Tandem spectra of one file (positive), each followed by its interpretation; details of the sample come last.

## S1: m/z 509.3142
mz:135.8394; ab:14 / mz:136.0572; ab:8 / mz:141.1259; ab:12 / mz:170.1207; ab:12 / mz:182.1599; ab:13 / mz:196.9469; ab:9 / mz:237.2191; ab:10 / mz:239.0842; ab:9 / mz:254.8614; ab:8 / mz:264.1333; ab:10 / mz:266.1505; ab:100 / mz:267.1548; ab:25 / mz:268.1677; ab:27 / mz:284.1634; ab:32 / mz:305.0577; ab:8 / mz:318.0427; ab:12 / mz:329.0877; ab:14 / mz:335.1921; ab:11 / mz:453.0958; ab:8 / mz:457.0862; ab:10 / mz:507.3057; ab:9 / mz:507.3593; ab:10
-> The ion is C32H42N2NaO2+. Another ion of the same compound would help confirm this. (p = 0.96). It comes off at 5.4 min.
Peak formulas, by exact mass: 266.1505 C16H21NNaO+ | 237.2191 C14H30NaO+

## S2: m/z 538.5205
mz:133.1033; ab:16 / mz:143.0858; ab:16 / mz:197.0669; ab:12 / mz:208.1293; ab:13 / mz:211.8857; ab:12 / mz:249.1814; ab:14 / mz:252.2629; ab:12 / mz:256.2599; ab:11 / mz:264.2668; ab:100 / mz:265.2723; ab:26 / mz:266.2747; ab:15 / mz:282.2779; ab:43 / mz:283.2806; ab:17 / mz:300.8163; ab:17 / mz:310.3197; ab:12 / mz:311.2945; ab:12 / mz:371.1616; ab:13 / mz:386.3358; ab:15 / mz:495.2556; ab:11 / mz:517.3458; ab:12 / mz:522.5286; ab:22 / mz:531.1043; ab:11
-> ceramide; Cer 18:1;O2/16:0; C34H67NO3; [M+H]+. It comes off at 9.4 min.
Peak formulas, by exact mass: 311.2945 C20H39O2+ | 282.2779 C18H36NO+ | 264.2668 C18H34N+ | 143.0858 C11H11+

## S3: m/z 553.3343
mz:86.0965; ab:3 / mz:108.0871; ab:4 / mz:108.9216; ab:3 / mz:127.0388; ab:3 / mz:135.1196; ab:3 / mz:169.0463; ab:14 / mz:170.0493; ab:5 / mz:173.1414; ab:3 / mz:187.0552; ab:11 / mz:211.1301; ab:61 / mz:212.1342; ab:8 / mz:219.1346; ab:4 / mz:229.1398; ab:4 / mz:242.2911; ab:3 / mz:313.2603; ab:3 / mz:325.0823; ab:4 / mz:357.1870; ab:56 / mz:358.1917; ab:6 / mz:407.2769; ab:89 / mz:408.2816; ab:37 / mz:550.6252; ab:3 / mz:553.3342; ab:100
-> Ion C28H50NaO9+, likely [M+Na]+ of C28H50O9; structure open. Likely class: Fatty Acyls. (p = 0.96). It comes off at 7.8 min.
Chance of each structure for C28H50O9 [M+Na]+: 0.12 CCCCCCC=CCC(CC(=O)OC(CCCCCCC)CC(=O)O)OC1OC(C)C(O)C(O)C1O | 0.11 CCCCCCCC=CC(CC(=O)O)OC(=O)CC(CCCCCCC)OC1OC(C)C(O)C(O)C1O (in silico) | 0.77 other
Peak formulas, by exact mass: 553.3342 precursor | 407.2769 C22H40NaO5+ loss of C6H10O4 | 357.1870 C16H30NaO7+ loss of C12H20O2 | 229.1398 C10H22NaO4+ | 219.1346 C12H20NaO2+ | 211.1301 C10H20NaO3+ | 169.0463 C6H10NaO4+

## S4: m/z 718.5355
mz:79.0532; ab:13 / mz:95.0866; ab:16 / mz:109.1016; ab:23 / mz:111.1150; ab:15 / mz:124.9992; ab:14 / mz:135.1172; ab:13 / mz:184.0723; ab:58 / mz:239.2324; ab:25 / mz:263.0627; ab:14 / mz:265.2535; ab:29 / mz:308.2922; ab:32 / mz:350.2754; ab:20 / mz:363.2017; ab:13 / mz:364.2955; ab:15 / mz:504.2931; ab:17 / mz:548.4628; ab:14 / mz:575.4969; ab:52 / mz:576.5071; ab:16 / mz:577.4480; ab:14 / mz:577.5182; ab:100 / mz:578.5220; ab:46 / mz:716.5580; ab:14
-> The ion is C39H77NO8P+. (p = 0.97). It comes off at 8.5 min.
Peak formulas, by exact mass: 577.5182 C37H69O4+ loss of C2H8NO4P | 576.5071 C33H71NO4P+ loss of C6H6O4 | 364.2955 C19H43NO3P+ | 265.2535 C18H33O+ | 184.0723 C5H15NO4P+ | 135.1172 C10H15+ | 124.9992 C2H6O4P+ | 109.1016 C8H13+ | 95.0866 C7H11+ | 79.0532 C6H7+

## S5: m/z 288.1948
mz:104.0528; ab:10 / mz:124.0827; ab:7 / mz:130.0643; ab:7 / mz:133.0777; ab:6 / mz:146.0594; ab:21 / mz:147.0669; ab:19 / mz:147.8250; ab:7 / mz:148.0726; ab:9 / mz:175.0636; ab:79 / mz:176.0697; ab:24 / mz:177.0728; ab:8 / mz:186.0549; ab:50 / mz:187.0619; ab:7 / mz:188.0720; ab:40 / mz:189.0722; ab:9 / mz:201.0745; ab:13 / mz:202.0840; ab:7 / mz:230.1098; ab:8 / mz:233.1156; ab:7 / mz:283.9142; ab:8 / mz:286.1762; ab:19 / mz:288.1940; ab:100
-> The ion is C18H26NO2+. Likely class: Quinolines and derivatives. (p = 1.00). It comes off at 13.1 min.
Peak formulas, by exact mass: 288.1940 precursor | 188.0720 C11H10NO2+ loss of C7H16 | 146.0594 C9H8NO+ loss of C9H18O | 130.0643 C9H8N+ loss of C9H18O2

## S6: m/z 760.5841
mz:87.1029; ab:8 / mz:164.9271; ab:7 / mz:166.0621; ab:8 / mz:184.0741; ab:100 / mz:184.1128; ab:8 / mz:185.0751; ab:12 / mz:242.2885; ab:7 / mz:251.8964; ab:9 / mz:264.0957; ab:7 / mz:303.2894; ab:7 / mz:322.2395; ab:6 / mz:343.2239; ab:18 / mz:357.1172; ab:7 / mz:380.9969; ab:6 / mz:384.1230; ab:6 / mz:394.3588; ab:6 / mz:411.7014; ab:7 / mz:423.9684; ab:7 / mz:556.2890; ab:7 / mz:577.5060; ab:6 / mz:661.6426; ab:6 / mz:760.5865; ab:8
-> Fragments are those of a phosphatidylcholine. Mass fits PC 34:1, C42H82NO8P, as [M+H]+. Sum composition; the individual chains are not resolved. It comes off at 7.2 min.
Peak formulas, by exact mass: 760.5865 precursor | 343.2239 C15H36O6P+ | 322.2395 C19H32NO3+ | 303.2894 C18H39O3+ | 184.1128 C13H14N+ | 184.0741 C5H15NO4P+ | 166.0621 C5H13NO3P+

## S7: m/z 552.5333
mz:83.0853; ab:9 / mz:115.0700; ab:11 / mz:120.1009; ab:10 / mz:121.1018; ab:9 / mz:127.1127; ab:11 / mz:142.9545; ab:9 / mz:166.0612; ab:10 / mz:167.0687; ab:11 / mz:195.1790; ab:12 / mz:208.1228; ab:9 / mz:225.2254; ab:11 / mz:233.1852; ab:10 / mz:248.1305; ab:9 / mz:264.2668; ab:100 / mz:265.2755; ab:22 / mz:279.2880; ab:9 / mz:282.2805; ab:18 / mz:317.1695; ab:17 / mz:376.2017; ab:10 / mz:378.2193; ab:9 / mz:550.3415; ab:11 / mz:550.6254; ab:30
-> ceramide; Cer 18:1;O2/17:0; C35H69NO3; [M+H]+. It comes off at 9.6 min.
Peak formulas, by exact mass: 282.2805 C18H36NO+ | 264.2668 C18H34N+ | 127.1127 C8H15O+ | 121.1018 C9H13+ | 120.1009 C5H14NO2+ | 83.0853 C6H11+

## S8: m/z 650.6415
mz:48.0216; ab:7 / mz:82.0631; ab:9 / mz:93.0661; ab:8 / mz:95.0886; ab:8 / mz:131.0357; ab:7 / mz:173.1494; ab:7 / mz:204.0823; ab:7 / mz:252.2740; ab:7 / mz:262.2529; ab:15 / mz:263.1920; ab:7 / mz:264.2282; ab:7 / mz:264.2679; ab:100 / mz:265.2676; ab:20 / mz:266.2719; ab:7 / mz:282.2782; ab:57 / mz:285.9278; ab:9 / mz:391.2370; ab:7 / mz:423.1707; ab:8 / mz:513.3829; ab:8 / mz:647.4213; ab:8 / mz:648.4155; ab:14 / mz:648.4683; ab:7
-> Head-group and chain ions give ceramide: Cer 18:1;O2/24:0, C42H83NO3, [M+H]+. It comes off at 10.7 min.
Peak formulas, by exact mass: 282.2782 C18H36NO+ | 264.2679 C18H34N+ | 262.2529 C18H32N+

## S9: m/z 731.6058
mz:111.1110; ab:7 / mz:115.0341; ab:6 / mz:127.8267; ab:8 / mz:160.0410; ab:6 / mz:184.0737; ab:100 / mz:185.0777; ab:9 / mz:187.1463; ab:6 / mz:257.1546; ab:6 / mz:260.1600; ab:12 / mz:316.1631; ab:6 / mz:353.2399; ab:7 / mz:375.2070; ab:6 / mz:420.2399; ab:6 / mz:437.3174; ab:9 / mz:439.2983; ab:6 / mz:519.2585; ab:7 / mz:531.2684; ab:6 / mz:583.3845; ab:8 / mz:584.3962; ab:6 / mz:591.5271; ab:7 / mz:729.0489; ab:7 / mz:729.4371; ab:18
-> SM 36:1;O2, C41H83N2O6P, [M+H]+; sphingomyelin by its class-specific fragments. It comes off at 8.2 min.
Peak formulas, by exact mass: 437.3174 C21H46N2O5P+ | 257.1546 C17H21O2+ | 184.0737 C5H15NO4P+

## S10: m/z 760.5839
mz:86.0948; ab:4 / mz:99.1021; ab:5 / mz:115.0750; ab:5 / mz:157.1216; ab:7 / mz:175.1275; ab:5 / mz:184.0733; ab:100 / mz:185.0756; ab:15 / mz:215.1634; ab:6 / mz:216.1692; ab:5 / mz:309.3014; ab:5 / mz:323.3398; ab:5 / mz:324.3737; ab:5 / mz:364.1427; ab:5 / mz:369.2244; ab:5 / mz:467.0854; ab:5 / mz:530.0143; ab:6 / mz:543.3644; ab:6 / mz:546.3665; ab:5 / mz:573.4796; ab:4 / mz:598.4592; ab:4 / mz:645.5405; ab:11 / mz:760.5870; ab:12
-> Level 3: PC 34:1 | C42H82NO8P | [M+H]+. It comes off at 11.0 min.
Peak formulas, by exact mass: 760.5870 precursor | 598.4592 C34H65NO5P+ loss of C8H18O3 | 215.1634 C12H23O3+ | 184.0733 C5H15NO4P+ | 157.1216 C9H17O2+ | 115.0750 C6H11O2+

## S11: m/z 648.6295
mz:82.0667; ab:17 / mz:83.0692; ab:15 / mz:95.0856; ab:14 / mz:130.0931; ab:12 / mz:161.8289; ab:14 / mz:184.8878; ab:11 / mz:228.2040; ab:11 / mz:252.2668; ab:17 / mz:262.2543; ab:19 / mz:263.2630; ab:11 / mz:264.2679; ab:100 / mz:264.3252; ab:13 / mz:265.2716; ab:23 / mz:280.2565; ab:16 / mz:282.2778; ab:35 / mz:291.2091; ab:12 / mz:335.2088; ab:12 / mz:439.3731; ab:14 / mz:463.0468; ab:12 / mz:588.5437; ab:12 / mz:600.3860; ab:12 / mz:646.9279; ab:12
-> Head-group and chain ions give ceramide: Cer 18:1;O2/24:1, C42H81NO3, [M+H]+. It comes off at 10.4 min.
Peak formulas, by exact mass: 282.2778 C18H36NO+ | 264.2679 C18H34N+ | 262.2543 C18H32N+ | 252.2668 C17H34N+ | 95.0856 C7H11+

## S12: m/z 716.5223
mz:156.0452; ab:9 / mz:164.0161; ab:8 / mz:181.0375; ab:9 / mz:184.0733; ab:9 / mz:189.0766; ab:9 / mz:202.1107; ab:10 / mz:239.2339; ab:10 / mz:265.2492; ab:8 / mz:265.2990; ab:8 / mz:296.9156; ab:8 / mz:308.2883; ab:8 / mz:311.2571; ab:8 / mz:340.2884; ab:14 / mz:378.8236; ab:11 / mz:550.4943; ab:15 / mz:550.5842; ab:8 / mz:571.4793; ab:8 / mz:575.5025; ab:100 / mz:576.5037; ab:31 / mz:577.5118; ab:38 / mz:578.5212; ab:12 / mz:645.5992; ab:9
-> The ion is C39H75NO8P+. Likely class: Glycerophospholipids. (p = 0.99). It comes off at 13.2 min.
Peak formulas, by exact mass: 575.5025 C37H67O4+ loss of C2H8NO4P | 311.2571 C19H35O3+ | 189.0766 C8H13O5+ | 184.0733 C5H15NO4P+ | 156.0452 C10H6NO+

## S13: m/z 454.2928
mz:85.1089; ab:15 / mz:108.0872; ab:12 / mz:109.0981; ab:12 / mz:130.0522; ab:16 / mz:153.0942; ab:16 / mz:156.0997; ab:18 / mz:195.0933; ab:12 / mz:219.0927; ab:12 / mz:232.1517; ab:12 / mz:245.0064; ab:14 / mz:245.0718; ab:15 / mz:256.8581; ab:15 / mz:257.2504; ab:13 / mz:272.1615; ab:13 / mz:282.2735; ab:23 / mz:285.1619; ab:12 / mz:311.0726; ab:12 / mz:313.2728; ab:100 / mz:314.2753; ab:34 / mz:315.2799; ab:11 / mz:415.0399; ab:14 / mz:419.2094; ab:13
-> LPE 16:0, C21H44NO7P, [M+H]+; lysophosphatidylethanolamine by its class-specific fragments. The spectrum gives chain length, not branching or attachment site. It comes off at 6.6 min.
Peak formulas, by exact mass: 313.2728 C19H37O3+ loss of C2H8NO4P | 272.1615 C10H27NO5P+ loss of C11H18O2

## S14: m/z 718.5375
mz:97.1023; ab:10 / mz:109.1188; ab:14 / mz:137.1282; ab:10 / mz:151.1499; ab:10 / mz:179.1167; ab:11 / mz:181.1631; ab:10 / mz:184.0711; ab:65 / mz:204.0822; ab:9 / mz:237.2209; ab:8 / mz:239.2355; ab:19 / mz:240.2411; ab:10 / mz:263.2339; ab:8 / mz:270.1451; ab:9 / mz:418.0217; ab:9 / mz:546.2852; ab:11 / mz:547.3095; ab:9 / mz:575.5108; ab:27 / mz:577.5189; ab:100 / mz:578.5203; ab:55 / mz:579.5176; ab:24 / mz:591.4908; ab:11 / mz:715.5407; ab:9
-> The ion is C39H77NO8P+. (p = 1.00). It comes off at 9.0 min.
Peak formulas, by exact mass: 591.4908 C37H68O3P+ loss of C2H9NO5 | 577.5189 C37H69O4+ loss of C2H8NO4P | 270.1451 C10H25NO5P+ | 239.2355 C16H31O+ | 237.2209 C16H29O+ | 204.0822 C15H10N+ | 97.1023 C7H13+

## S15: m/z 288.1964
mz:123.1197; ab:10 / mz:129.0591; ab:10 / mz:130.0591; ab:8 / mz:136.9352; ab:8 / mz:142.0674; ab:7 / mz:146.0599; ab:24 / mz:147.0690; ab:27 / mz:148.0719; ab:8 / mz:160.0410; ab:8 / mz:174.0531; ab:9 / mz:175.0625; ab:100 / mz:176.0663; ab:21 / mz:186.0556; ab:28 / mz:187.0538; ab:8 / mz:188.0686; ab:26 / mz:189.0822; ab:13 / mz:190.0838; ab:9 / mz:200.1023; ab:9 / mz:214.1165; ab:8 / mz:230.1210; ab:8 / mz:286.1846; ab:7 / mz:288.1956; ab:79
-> The ion is C18H26NO2+. Likely class: Quinolines and derivatives. (p = 0.98). It comes off at 7.3 min.
Peak formulas, by exact mass: 288.1956 precursor | 146.0599 C9H8NO+ loss of C9H18O

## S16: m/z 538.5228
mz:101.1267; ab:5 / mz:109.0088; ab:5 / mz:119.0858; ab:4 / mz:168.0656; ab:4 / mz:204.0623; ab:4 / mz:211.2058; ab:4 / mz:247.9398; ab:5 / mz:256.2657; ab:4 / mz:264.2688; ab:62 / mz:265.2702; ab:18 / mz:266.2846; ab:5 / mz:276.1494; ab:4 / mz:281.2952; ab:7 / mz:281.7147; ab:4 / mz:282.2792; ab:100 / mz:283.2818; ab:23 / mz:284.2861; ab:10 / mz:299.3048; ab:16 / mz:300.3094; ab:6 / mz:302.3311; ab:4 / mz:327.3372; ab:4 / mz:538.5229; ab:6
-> ceramide; Cer 18:1;O2/16:0; C34H67NO3; [M+H]+. It comes off at 11.0 min.
Peak formulas, by exact mass: 538.5229 precursor | 282.2792 C18H36NO+ | 266.2846 C18H36N+ | 264.2688 C18H34N+ | 256.2657 C16H34NO+ | 119.0858 C9H11+

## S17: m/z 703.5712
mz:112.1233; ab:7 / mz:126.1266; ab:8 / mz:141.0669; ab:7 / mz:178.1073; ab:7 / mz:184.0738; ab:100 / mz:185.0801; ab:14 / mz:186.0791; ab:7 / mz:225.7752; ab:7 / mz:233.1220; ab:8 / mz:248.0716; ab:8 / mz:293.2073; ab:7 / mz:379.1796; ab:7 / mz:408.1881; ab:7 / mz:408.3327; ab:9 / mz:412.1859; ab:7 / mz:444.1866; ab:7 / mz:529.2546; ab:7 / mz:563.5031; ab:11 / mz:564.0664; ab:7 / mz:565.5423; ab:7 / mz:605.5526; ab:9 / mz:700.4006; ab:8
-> Level 3: SM 34:1;O2 | C39H79N2O6P | [M+H]+. It comes off at 7.5 min.
Peak formulas, by exact mass: 184.0738 C5H15NO4P+ | 126.1266 C8H16N+

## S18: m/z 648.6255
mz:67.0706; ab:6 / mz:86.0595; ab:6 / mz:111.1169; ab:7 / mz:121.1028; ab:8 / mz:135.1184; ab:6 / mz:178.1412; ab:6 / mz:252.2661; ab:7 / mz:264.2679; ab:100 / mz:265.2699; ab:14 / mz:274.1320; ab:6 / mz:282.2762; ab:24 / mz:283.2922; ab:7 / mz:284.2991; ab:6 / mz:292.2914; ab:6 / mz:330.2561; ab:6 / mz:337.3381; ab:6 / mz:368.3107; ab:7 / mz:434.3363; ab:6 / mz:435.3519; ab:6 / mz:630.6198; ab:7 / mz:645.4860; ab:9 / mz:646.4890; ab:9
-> Head-group and chain ions give ceramide: Cer 18:1;O2/24:1, C42H81NO3, [M+H]+. It comes off at 10.0 min.
Peak formulas, by exact mass: 630.6198 C42H80NO2+ loss of H2O | 264.2679 C18H34N+ | 111.1169 C8H15+ | 86.0595 C4H8NO+

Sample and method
Species named by the depositors: Homo sapiens
MS platform: maXis
Preparation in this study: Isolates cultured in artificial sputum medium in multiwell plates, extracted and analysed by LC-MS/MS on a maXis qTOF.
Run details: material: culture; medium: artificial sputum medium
Data set: CF Strains ASM Media
MassIVE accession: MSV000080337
